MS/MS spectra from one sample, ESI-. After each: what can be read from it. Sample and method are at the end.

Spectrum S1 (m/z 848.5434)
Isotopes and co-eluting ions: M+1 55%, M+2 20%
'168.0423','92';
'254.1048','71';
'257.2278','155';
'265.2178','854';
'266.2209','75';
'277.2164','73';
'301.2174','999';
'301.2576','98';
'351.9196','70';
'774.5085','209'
Head-group and chain ions give phosphatidylcholine: PC 17:2_20:5, C45H76NO8P, [M+CH3COO]-. Eluted at 449 s. Energy setting: 30.
Assigned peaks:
- 168.0423: C4H11NO4P-
- 257.2278: C19H29-
- 265.2178: C17H29O2-
- 277.2164: C18H29O2-
- 301.2174: C20H29O2-
- 774.5085: C44H73NO8P- (C3H6O2 lost)

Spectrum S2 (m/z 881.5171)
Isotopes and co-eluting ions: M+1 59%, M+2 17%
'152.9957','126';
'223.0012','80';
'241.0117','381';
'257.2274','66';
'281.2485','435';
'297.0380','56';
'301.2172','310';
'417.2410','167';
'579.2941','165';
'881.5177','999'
phosphatidylinositol; PI 18:1_20:5; C47H79O13P; [M-H]-. Chain lengths come from the fragments; sn-positions and double-bond positions are open. Eluted at 449 s. Energy setting: 30.
Assigned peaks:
- 152.9957: C3H6O5P-
- 223.0012: C6H8O7P-
- 241.0117: C6H10O8P-
- 257.2274: C19H29-
- 281.2485: C18H33O2-
- 297.0380: C9H14O9P-
- 301.2172: C20H29O2-
- 417.2410: C21H38O6P-
- 579.2941: C27H48O11P-
- 881.5177: C47H78O13P- (precursor)

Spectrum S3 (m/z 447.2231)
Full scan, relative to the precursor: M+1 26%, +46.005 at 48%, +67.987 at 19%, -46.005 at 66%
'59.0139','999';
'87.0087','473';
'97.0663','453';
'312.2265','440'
Composition C21H35O10-; not identified further. Eluted at 448 s. Energy setting: 30.
Assigned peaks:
- 59.0139: C2H3O2-
- 87.0087: C3H3O3-
- 97.0663: C6H9O-

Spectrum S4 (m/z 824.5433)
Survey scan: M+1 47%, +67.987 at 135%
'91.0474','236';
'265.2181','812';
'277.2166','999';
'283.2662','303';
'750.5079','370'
PC 17:2_18:3, C43H76NO8P, [M+CH3COO]-; phosphatidylcholine by its class-specific fragments. Eluted at 449 s. Energy setting: 30.
Assigned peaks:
- 265.2181: C17H29O2-
- 277.2166: C18H29O2-
- 750.5079: C42H73NO8P- (C3H6O2 lost)

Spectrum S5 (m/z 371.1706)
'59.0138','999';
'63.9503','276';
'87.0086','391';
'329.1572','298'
Composition C18H27O8-; not identified further. Eluted at 448 s. Energy setting: 30.
Assigned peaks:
- 59.0138: C2H3O2-
- 87.0086: C3H3O3-

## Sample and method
Organism or sample type: Caenorhabditis elegans
Instrument: Thermo Orbitrap ID-X Tribrid
Medium: NGM plates with OP50, 51 mM NaCl
Material: whole worms (day 1 adults)
Method: negative mode lipidomics, C18
Time: day 1 adult
Genotype: osm-8(dr170) mutant
Sample: sample source: C.Elegans tissue
Data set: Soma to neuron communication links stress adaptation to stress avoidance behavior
